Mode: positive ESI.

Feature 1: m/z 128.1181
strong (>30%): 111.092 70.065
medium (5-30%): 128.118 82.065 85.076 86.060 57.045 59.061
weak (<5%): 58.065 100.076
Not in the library, but it fragments like 2-(Piperazin-1-yl)ethanamine (NCCN1CCNCC1) offset by -2.0157 = -H2. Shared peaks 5, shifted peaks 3. Likely C6H13N3, observed as [M+H]+. The link is tentative. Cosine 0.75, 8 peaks. Eluted at 3.7 min.
Annotated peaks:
58.065 C3H8N+
70.065 C4H8N+
82.065 C5H8N+
85.076 C4H9N2+
111.092 C6H11N2+
128.118 C6H14N3+ precursor

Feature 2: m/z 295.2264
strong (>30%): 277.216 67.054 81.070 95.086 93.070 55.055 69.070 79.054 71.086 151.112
Composition C18H31O3+; not identified further. Eluted at 3.7 min.
Annotated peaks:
55.055 C4H7+
67.054 C5H7+
69.070 C5H9+
71.086 C5H11+
79.054 C6H7+
81.070 C6H9+
93.070 C7H9+
95.086 C7H11+
151.112 C10H15O+
277.216 C18H29O2+

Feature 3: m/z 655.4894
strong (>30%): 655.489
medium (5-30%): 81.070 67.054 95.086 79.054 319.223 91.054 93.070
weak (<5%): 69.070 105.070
Ion formula probably C39H68NaO6+. Eluted at 3.7 min.
Annotated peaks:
67.054 C5H7+
69.070 C5H9+
79.054 C6H7+
81.070 C6H9+
91.054 C7H7+
93.070 C7H9+
95.086 C7H11+
105.070 C8H9+
655.489 C39H68NaO6+ precursor

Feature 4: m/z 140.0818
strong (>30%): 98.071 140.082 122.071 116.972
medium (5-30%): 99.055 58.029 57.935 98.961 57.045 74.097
Likely formula C6H9N3O ([M+H]+, ion C6H10N3O+). Class: Organonitrogen compounds. Eluted at 3.8 min.
Chance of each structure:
0.06 N-(1-methylpyrazol-4-yl)acetamide, CC(=O)Nc1cnn(C)c1 as [M+H]+
0.04 N-(3-methyl-1H-imidazol-3-ium-5-yl)acetamide, CC(=O)Nc1c[n+](C)c[nH]1 as [M+H]+
0.90 something else
Annotated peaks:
57.045 C2H5N2+
58.029 C2H4NO+
98.071 C4H8N3+
99.055 C4H7N2O+
122.071 C6H8N3+
140.082 C6H10N3O+ precursor

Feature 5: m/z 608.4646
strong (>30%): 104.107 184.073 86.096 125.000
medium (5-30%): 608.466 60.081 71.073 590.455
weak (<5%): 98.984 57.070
lysophosphatidylcholine; LPC 24:0; C32H66NO7P; [M+H]+. Branching and the place of the chain on the backbone are not determined. Eluted at 3.8 min.
Annotated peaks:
60.081 C3H10N+
86.096 C5H12N+
98.984 H4O4P+
104.107 C5H14NO+
125.000 C2H6O4P+
184.073 C5H15NO4P+
590.455 C32H65NO6P+
608.466 C32H67NO7P+ precursor

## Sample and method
Sample origin: Mus musculus
MS platform: Q Exactive
Preparation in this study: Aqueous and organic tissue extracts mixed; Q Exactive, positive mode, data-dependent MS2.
Extract: aqueous and organic extracts mixed
Method: Q Exactive, positive mode, ddMS2
Material: oesophagus tissue
Title: Mice GIMap Oesophagus Positive
